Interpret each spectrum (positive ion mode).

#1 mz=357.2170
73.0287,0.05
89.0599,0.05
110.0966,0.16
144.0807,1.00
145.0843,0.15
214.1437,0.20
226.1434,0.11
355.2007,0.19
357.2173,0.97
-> C21H29N2O3+; most likely C21H28N2O3 as [M+H]+. No structure assigned. Class: Corynanthean-type alkaloids. (p = 0.98). tR 10.9 min.
Chance of each structure for C21H28N2O3 [M+H]+: CCC1CN2CCc3c([nH]c4ccccc34)C2CC1C(CO)C(=O)OC, p=0.50 | none of these, p=0.50
Peak formulas, by exact mass: 73.0287 C3H5O2+ | 110.0966 C7H12N+ | 144.0807 C10H10N+ | 214.1437 C11H20NO3+ | 226.1434 C12H20NO3+ | 357.2173 C21H29N2O3+ precursor

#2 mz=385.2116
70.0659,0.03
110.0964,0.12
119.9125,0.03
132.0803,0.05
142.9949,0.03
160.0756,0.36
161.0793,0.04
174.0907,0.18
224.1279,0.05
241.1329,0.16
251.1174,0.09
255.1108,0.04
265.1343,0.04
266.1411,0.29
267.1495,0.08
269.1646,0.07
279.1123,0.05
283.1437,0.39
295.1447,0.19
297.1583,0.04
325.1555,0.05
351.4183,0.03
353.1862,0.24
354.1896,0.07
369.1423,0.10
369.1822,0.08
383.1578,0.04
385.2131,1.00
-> Composition C22H29N2O4+; not identified further. (p = 1.00). tR 11.0 min.
Peak formulas, by exact mass: 70.0659 C4H8N+ | 110.0964 C7H12N+ | 132.0803 C9H10N+ | 160.0756 C10H10NO+ | 174.0907 C11H12NO+ | 224.1279 C12H18NO3+ | 241.1329 C15H17N2O+ | 251.1174 C16H15N2O+ | 265.1343 C17H17N2O+ | 266.1411 C17H18N2O+• | 267.1495 C17H19N2O+ | 269.1646 C17H21N2O+ | 283.1437 C17H19N2O2+ | 295.1447 C18H19N2O2+ loss of C4H10O2 | 297.1583 C18H21N2O2+ loss of C4H8O2 | 325.1555 C19H21N2O3+ loss of C3H8O | 353.1862 C21H25N2O3+ loss of CH4O | 369.1822 C21H25N2O4+ loss of CH4 | 385.2131 C22H29N2O4+ precursor

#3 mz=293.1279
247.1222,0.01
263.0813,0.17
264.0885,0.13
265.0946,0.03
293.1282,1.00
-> C18H17N2O2+; most likely C18H16N2O2 as [M+H]+. No structure assigned. (p = 0.72). tR 11.1 min.
Chance of each structure for C18H16N2O2 [M+H]+: 2-[(E)-2-(2-ethoxyphenyl)ethenyl]-3H-quinazolin-4-one, CCOc1ccccc1C=Cc1nc2ccccc2c(=O)[nH]1, p=0.10 | none of these, p=0.90
Peak formulas, by exact mass: 247.1222 C17H15N2+ loss of CH2O2 | 263.0813 C16H11N2O2+ loss of C2H6 | 264.0885 C16H12N2O2+• | 293.1282 C18H17N2O2+ precursor

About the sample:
Organism or sample type: Mitragyna speciosa
Instrument: Q Exactive Plus
Strain: red vein
Method: positive mode, Q Exactive Plus
Material: leaf
Study: Mitragyna speciosa alkaloid fraction from MeOH crude extract
Tags: Natural Product
Repository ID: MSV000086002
